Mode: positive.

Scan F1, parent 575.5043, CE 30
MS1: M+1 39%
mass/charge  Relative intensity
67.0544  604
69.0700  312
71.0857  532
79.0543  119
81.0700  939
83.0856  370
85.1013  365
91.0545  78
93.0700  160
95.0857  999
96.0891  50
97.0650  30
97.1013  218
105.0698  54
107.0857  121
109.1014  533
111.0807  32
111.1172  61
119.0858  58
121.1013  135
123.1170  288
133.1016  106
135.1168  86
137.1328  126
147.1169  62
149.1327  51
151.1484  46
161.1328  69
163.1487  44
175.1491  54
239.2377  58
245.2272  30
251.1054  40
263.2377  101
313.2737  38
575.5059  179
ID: The ion is C37H67O4+. Class: Glycerolipids. Observed at 6.8 min.
Peak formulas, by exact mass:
- 67.0544 = C5H7+
- 69.0700 = C5H9+
- 71.0857 = C5H11+
- 79.0543 = C6H7+
- 81.0700 = C6H9+
- 83.0856 = C6H11+
- 85.1013 = C6H13+
- 91.0545 = C7H7+
- 93.0700 = C7H9+
- 95.0857 = C7H11+
- 97.1013 = C7H13+
- 105.0698 = C8H9+
- 107.0857 = C8H11+
- 109.1014 = C8H13+
- 111.1172 = C8H15+
- 119.0858 = C9H11+
- 121.1013 = C9H13+
- 123.1170 = C9H15+
- 133.1016 = C10H13+
- 135.1168 = C10H15+
- 137.1328 = C10H17+
- 147.1169 = C11H15+
- 149.1327 = C11H17+
- 151.1484 = C11H19+
- 161.1328 = C12H17+
- 163.1487 = C12H19+
- 175.1491 = C13H19+
- 239.2377 = C16H31O+
- 263.2377 = C18H31O+
- 575.5059 = precursor

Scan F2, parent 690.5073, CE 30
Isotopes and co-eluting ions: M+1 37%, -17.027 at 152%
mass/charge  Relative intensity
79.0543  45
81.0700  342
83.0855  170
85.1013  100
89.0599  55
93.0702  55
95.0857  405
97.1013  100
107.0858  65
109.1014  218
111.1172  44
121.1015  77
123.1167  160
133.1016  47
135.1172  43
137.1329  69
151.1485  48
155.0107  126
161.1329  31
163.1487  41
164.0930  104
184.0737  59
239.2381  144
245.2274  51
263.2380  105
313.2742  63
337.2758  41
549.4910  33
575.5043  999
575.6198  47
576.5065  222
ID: The ion is C37H73NO8P+. Class: Glycerophospholipids. Observed at 6.8 min.
Peak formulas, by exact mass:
- 79.0543 = C6H7+
- 81.0700 = C6H9+
- 83.0855 = C6H11+
- 85.1013 = C6H13+
- 93.0702 = C7H9+
- 95.0857 = C7H11+
- 97.1013 = C7H13+
- 107.0858 = C8H11+
- 109.1014 = C8H13+
- 111.1172 = C8H15+
- 121.1015 = C9H13+
- 123.1167 = C9H15+
- 133.1016 = C10H13+
- 135.1172 = C10H15+
- 137.1329 = C10H17+
- 151.1485 = C11H19+
- 155.0107 = C3H8O5P+
- 163.1487 = C12H19+
- 184.0737 = C5H15NO4P+
- 239.2381 = C16H31O+
- 245.2274 = C18H29+
- 263.2380 = C18H31O+
- 313.2742 = C19H37O3+

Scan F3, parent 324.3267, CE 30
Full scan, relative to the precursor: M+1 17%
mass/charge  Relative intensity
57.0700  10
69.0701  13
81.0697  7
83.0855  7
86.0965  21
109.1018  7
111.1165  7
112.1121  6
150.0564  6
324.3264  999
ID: Ion formula probably C21H42NO+. Observed at 6.9 min.
Peak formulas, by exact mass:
- 57.0700 = C4H9+
- 69.0701 = C5H9+
- 81.0697 = C6H9+
- 83.0855 = C6H11+
- 86.0965 = C5H12N+
- 109.1018 = C8H13+
- 111.1165 = C8H15+
- 112.1121 = C7H14N+
- 324.3264 = precursor
Possible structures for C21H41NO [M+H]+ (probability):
- 0.18 1-piperidin-1-ylhexadecan-1-one, CCCCCCCCCCCCCCCC(=O)N1CCCCC1
- 0.82 not listed

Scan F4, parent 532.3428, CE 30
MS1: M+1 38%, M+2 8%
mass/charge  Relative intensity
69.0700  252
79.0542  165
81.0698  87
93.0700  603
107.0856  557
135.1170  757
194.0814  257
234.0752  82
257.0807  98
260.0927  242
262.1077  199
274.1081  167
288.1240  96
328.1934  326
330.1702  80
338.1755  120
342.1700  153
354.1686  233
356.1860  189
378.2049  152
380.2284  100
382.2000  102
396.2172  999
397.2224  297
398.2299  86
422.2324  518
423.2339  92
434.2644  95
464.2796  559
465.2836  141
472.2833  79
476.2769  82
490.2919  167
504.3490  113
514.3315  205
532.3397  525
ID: The ion is best explained as C34H46NO4+. Observed at 6.9 min.
Peak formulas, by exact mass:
- 69.0700 = C5H9+
- 79.0542 = C6H7+
- 81.0698 = C6H9+
- 93.0700 = C7H9+
- 107.0856 = C8H11+
- 135.1170 = C10H15+
- 194.0814 = C10H12NO3+
- 257.0807 = C15H13O4+
- 260.0927 = C14H14NO4+
- 262.1077 = C14H16NO4+
- 274.1081 = C15H16NO4+
- 288.1240 = C16H18NO4+
- 330.1702 = C19H24NO4+
- 338.1755 = C21H24NO3+
- 342.1700 = C20H24NO4+
- 356.1860 = C21H26NO4+
- 396.2172 = C24H30NO4+
- 422.2324 = C26H32NO4+
- 464.2796 = C29H38NO4+ (loss of C5H8)
- 504.3490 = C33H46NO3+ (loss of CO)
- 514.3315 = C34H44NO3+ (loss of H2O)
- 532.3397 = precursor

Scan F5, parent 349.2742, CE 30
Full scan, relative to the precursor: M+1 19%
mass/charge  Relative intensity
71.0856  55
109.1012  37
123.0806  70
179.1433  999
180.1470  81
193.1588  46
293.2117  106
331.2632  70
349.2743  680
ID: The ion is C22H37O3+. Observed at 6.9 min.
Peak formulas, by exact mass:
- 71.0856 = C5H11+
- 123.0806 = C8H11O+
- 179.1433 = C12H19O+
- 193.1588 = C13H21O+
- 293.2117 = C18H29O3+ (loss of C4H8)
- 331.2632 = C22H35O2+ (loss of H2O)
- 349.2743 = precursor

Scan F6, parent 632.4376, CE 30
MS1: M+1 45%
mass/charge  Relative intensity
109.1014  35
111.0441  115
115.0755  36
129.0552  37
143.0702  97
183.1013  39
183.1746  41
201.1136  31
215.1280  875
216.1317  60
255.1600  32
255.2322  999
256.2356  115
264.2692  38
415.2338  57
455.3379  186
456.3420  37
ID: Likely formula C33H58O10 ([M+NH4]+, ion C33H62NO10+). Observed at 7.0 min.
Peak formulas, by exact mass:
- 111.0441 = C6H7O2+
- 143.0702 = C7H11O3+
- 183.1746 = C12H23O+
- 215.1280 = C11H19O4+
- 255.2322 = C16H31O2+
- 415.2338 = C21H35O8+
- 455.3379 = C26H47O6+

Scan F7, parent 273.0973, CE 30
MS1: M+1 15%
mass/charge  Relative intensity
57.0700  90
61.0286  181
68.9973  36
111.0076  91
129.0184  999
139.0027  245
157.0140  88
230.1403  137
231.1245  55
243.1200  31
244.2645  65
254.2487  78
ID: The ion is C12H17O7+. Class: Carboxylic acids and derivatives. Observed at 7.0 min.
Peak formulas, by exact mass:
- 57.0700 = C4H9+
- 61.0286 = C2H5O2+
- 111.0076 = C5H3O3+
- 129.0184 = C5H5O4+
- 157.0140 = C6H5O5+

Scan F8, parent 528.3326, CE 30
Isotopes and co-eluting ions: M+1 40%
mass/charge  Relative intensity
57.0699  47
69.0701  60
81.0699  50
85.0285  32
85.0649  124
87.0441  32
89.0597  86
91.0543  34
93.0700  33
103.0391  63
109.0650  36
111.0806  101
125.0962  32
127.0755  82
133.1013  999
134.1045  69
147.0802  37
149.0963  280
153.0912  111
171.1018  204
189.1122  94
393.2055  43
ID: Ion formula probably C31H46NO6+. Observed at 7.1 min.
Peak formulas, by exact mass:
- 57.0699 = C4H9+
- 69.0701 = C5H9+
- 81.0699 = C6H9+
- 85.0649 = C5H9O+
- 103.0391 = C4H7O3+
- 111.0806 = C7H11O+
- 127.0755 = C7H11O2+
- 133.1013 = C10H13+
- 149.0963 = C10H13O+
- 153.0912 = C9H13O2+
- 171.1018 = C9H15O3+
- 189.1122 = C9H17O4+

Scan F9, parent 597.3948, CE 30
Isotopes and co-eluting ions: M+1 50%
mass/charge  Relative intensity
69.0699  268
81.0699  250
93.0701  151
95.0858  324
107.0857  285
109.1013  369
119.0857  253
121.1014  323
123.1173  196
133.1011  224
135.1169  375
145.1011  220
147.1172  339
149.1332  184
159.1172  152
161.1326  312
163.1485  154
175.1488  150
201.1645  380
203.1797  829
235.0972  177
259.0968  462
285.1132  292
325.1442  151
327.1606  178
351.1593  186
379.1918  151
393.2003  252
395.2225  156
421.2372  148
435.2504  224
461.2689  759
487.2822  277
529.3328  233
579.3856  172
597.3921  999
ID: Ion formula probably C40H53O4+. Observed at 7.1 min.
Peak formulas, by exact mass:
- 69.0699 = C5H9+
- 81.0699 = C6H9+
- 93.0701 = C7H9+
- 95.0858 = C7H11+
- 107.0857 = C8H11+
- 109.1013 = C8H13+
- 119.0857 = C9H11+
- 121.1014 = C9H13+
- 123.1173 = C9H15+
- 133.1011 = C10H13+
- 135.1169 = C10H15+
- 145.1011 = C11H13+
- 147.1172 = C11H15+
- 149.1332 = C11H17+
- 159.1172 = C12H15+
- 161.1326 = C12H17+
- 163.1485 = C12H19+
- 175.1488 = C13H19+
- 201.1645 = C15H21+
- 203.1797 = C15H23+
- 235.0972 = C13H15O4+
- 259.0968 = C15H15O4+
- 285.1132 = C17H17O4+
- 325.1442 = C20H21O4+
- 351.1593 = C22H23O4+
- 379.1918 = C24H27O4+
- 395.2225 = C25H31O4+
- 421.2372 = C27H33O4+
- 461.2689 = C30H37O4+
- 529.3328 = C35H45O4+ (loss of C5H8)
- 579.3856 = C40H51O3+ (loss of H2O)
- 597.3921 = precursor

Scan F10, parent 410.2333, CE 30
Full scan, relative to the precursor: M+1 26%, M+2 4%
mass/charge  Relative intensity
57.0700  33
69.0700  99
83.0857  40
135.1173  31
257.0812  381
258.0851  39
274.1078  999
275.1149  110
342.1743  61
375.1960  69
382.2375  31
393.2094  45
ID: Ion formula probably C25H32NO4+. Observed at 7.2 min.
Peak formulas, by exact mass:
- 69.0700 = C5H9+
- 83.0857 = C6H11+
- 257.0812 = C15H13O4+
- 274.1078 = C15H16NO4+
- 275.1149 = C15H17NO4+•
- 375.1960 = C25H27O3+ (loss of H2O + NH3)

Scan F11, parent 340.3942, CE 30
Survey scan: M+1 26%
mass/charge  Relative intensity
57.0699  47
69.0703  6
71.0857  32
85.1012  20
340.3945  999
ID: The ion is C23H50N+. Observed at 7.2 min.
Peak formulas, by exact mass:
- 57.0699 = C4H9+
- 69.0703 = C5H9+
- 71.0857 = C5H11+
- 85.1012 = C6H13+
- 340.3945 = precursor

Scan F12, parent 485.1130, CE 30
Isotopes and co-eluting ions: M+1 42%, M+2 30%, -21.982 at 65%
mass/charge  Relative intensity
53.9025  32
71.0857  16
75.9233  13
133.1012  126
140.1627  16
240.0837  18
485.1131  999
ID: The ion is C23H21F3N2NaO3S+. Another ion of the same compound would help confirm this. Observed at 7.2 min.
Peak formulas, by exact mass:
- 71.0857 = C5H11+
- 133.1012 = C10H13+
- 485.1131 = precursor

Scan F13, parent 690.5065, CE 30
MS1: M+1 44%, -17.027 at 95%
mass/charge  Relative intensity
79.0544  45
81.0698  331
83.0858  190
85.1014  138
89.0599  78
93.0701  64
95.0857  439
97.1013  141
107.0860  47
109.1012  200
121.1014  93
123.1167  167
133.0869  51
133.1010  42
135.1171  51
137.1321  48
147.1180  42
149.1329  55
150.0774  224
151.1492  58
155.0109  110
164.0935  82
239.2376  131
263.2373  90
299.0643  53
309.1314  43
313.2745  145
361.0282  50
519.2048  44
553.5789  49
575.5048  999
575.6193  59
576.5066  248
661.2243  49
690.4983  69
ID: The ion is C37H73NO8P+. Observed at 7.4 min.
Peak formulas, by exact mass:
- 79.0544 = C6H7+
- 81.0698 = C6H9+
- 83.0858 = C6H11+
- 85.1014 = C6H13+
- 93.0701 = C7H9+
- 95.0857 = C7H11+
- 97.1013 = C7H13+
- 107.0860 = C8H11+
- 109.1012 = C8H13+
- 121.1014 = C9H13+
- 123.1167 = C9H15+
- 133.1010 = C10H13+
- 135.1171 = C10H15+
- 137.1321 = C10H17+
- 147.1180 = C11H15+
- 149.1329 = C11H17+
- 151.1492 = C11H19+
- 155.0109 = C3H8O5P+
- 239.2376 = C16H31O+
- 263.2373 = C18H31O+
- 313.2745 = C19H37O3+

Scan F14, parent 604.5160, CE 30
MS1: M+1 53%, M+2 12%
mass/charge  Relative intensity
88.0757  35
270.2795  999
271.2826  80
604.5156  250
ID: Formula only (level 4): ion C34H70NO7+; adduct uncertain. Observed at 7.4 min.
Peak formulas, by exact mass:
- 270.2795 = C17H36NO+
- 604.5156 = precursor

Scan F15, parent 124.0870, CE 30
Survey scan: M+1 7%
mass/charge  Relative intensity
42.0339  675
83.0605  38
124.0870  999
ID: Likely formula C6H9N3 ([M+H]+, ion C6H10N3+). Observed at 7.5 min.
Peak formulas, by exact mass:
- 42.0339 = C2H4N+ (loss of C4H6N2)
- 83.0605 = C4H7N2+ (loss of C2H3N)
- 124.0870 = precursor
Possible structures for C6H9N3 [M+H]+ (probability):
- 0.43 2,4,6-trimethyl-1,3,5-triazine, Cc1nc(C)nc(C)n1
- 0.10 3,3'-Iminobispropanenitrile, N#CCCNCCC#N
- 0.03 2,5-dimethylpyrimidin-4-amine, Cc1ncc(C)c(N)n1
- 0.44 not listed

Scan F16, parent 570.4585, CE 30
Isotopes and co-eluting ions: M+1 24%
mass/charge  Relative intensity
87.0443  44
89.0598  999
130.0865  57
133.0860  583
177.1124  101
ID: Likely formula C29H60O9 ([M+NH4]+, ion C29H64NO9+). Class: Organooxygen compounds. Observed at 7.5 min.
Peak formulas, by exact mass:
- 87.0443 = C4H7O2+
- 89.0598 = C4H9O2+
- 133.0860 = C6H13O3+
- 177.1124 = C8H17O4+
Possible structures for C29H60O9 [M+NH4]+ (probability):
- 0.26 CCCCCCCCCCCC(C)OCCOCCOCCOCCOCCOCCOCCOCCO
- 0.14 CCCCCCCCCCCCCOCCOCCOCCOCCOCCOCCOCCOCCO
- 0.04 CCCCCCCCCCC(CC)OCCOCCOCCOCCOCCOCCOCCOCCO (in silico)
- 0.03 CCCCCCC(CCCCCC)OCCOCCOCCOCCOCCOCCOCCOCCO (in silico)
- 0.53 not listed

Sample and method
Mass spectrometer: Thermo Orbitrap Exploris 120
Treatment: thermophilic isolate inoculated, 55 C for 48 hours
Material: sterilized milk culture
Strain: isolate CR2
Method: positive ion mode
Group: thermophile
Sample: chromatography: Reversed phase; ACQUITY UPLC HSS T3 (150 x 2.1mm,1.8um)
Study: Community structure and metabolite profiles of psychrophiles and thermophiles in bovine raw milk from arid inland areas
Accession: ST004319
